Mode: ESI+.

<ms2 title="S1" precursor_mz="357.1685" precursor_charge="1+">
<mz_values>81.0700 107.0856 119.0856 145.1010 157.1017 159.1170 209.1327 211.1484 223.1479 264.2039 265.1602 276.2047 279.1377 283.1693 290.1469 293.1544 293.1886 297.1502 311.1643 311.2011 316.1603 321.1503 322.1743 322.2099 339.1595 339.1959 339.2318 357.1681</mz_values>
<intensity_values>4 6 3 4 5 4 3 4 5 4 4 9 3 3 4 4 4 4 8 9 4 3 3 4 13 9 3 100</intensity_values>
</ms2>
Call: Ion formula C21H25O5+; adduct and structure open. May be an in-source fragment. tR 8.3 min.

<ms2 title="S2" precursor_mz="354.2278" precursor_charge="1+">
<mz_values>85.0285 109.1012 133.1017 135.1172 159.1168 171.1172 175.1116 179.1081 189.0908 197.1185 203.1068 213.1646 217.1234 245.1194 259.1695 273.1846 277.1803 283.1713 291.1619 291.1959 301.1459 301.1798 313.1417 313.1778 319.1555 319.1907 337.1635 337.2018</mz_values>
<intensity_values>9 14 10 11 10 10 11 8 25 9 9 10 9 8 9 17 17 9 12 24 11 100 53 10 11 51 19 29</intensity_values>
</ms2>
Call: Peaks explained: 319.1907 C19H27O4+, 301.1798 C19H25O3+. Ion C19H32NO5+, likely [M+NH4]+ of C19H28O5; structure open. tR 8.8 min.

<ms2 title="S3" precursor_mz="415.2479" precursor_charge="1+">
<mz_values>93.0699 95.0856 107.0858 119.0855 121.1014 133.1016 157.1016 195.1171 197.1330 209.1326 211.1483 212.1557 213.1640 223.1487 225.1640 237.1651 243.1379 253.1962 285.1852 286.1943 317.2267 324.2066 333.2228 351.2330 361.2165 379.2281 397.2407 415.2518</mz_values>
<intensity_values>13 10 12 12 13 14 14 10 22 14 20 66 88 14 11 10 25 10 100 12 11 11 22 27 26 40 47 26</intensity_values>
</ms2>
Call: Assigned ions: 379.2281 C25H31O3+, 285.1852 C19H25O2+, 213.1640 C16H21+. Ion formula C25H35O5+; adduct and structure open. tR 8.9 min.

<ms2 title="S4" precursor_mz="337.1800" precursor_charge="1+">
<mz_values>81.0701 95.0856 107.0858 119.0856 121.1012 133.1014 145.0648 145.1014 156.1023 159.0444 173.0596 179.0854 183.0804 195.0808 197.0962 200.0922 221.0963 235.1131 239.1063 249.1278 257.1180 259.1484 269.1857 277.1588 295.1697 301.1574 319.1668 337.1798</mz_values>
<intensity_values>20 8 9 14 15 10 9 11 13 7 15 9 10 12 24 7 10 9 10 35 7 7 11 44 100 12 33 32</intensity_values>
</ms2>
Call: Main product ions: 295.1697 C20H23O2+, 277.1588 C20H21O+, 249.1278 C18H17O+, 197.0962 C14H13O+. Tentative composition C22H25O3+. tR 9.3 min.

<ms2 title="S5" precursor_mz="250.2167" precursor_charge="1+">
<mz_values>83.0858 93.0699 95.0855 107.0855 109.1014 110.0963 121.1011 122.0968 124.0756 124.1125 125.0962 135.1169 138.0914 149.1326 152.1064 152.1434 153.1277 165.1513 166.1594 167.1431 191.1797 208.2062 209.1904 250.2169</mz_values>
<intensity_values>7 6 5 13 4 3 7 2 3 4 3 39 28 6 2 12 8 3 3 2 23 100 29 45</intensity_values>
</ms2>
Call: Main product ions: 209.1904 C14H25O+, 208.2062 C14H26N+, 138.0914 C8H12NO+, 135.1169 C10H15+. Ion formula C16H28NO+; adduct and structure open. tR 9.4 min.

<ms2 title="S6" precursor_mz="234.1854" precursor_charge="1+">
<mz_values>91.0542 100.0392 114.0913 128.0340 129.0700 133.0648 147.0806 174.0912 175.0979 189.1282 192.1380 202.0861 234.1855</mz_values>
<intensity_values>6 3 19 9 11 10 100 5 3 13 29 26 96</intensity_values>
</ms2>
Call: Fragment formulas: 192.1380 C12H18NO+, 147.0806 C10H11O+. Ion formula C15H24NO+; adduct and structure open. tR 9.7 min.

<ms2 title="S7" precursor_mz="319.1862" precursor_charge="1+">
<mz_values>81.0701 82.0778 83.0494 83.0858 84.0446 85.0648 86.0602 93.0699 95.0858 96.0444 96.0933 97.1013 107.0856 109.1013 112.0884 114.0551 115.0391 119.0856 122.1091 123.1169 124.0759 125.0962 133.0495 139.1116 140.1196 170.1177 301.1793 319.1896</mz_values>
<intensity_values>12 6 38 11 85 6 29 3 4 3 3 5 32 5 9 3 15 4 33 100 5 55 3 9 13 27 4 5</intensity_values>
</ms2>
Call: Ion C14H27N2O6+, likely [M+NH4]+ of C14H23NO6; structure open. Likely class: Fatty Acyls. This ion alone may not settle the call. tR 9.7 min.

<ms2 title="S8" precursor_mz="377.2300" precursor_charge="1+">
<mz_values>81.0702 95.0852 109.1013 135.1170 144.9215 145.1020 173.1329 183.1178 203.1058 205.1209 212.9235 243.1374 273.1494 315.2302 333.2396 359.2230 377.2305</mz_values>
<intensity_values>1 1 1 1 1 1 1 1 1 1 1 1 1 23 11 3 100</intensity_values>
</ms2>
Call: Assigned ions: 333.2396 C19H34NaO3+, 315.2302 C19H32NaO2+. Ion C20H34NaO5+, likely [M+Na]+ of C20H34O5; structure open. tR 9.9 min.

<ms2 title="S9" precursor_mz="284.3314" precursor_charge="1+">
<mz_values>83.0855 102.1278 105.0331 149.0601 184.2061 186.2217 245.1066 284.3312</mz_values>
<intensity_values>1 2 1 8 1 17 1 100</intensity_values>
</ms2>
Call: Ion formula C19H42N+; adduct and structure open. Likely class: Organonitrogen compounds. tR 10.0 min.

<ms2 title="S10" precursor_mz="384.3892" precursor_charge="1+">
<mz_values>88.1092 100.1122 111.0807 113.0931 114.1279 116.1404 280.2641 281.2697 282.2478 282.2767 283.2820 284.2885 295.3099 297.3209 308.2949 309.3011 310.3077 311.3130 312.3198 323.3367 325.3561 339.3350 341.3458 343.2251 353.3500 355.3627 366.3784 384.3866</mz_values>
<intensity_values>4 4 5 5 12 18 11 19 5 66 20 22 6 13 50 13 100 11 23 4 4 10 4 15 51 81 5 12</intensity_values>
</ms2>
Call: Unassigned. tR 10.3 min.

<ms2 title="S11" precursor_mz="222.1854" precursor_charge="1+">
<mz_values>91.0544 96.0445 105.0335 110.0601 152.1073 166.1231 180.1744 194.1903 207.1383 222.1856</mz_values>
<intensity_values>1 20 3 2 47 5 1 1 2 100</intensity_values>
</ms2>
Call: Assigned ions: 152.1073 C9H14NO+, 96.0445 C5H6NO+. Ion C14H24NO+, likely [M+H]+ of C14H23NO; structure open. tR 10.3 min.

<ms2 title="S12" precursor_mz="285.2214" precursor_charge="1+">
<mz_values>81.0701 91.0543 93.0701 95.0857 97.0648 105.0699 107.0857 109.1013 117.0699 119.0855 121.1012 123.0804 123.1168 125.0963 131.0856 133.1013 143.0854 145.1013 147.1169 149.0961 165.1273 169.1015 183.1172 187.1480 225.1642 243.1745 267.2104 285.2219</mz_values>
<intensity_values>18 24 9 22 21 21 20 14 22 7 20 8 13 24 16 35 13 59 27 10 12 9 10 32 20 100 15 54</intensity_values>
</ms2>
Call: Main product ions: 243.1745 C17H23O+, 187.1480 C14H19+, 147.1169 C11H15+, 145.1013 C11H13+, 133.1013 C10H13+, 125.0963 C8H13O+. Ion formula C20H29O+; adduct and structure open. Likely class: Prenol lipids. tR 11.0 min.

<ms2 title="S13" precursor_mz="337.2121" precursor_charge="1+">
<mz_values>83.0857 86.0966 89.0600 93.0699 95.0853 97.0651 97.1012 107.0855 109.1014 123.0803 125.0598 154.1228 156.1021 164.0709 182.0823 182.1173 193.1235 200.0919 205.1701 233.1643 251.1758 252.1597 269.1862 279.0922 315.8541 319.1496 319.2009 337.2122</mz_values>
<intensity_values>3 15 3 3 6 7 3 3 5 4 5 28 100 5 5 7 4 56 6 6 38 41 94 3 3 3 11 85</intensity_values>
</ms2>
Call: Peaks explained: 269.1862 C14H25N2O3+, 156.1021 C8H14NO2+. Ion C18H29N2O4+, likely [M+H]+ of C18H28N2O4; structure open. tR 11.0 min.

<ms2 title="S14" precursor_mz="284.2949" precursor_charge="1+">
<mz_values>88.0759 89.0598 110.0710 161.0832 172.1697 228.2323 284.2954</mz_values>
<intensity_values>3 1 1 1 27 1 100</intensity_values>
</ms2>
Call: Ion C18H38NO+, likely [M+H]+ of C18H37NO; structure open. Likely class: Fatty Acyls. tR 11.3 min.
Chance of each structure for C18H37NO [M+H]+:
  0.30 N-octyldecanamide, CCCCCCCCCC(=O)NCCCCCCCC
  0.05 Dodecanamide, N-hexyl-, CCCCCCCCCCCC(=O)NCCCCCC
  0.05 8-methyl-N-octylnonanamide, CCCCCCCCNC(=O)CCCCCCC(C)C
  0.04 N-(6-methylheptyl)decanamide, CCCCCCCCCC(=O)NCCCCCC(C)C
  0.56 none of these

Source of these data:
Source given for the study: environmental samples
Acquired on: Q Exactive
Study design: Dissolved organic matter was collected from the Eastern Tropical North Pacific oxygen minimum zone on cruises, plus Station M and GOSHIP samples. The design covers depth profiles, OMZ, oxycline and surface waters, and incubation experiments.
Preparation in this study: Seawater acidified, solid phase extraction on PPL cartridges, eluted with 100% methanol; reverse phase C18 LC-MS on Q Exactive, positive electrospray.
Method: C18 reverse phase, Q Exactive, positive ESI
Extract: solid phase extraction (PPL), methanol
Material: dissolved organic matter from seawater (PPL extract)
Dataset: Lab ETNP 2017 and 2018
MassIVE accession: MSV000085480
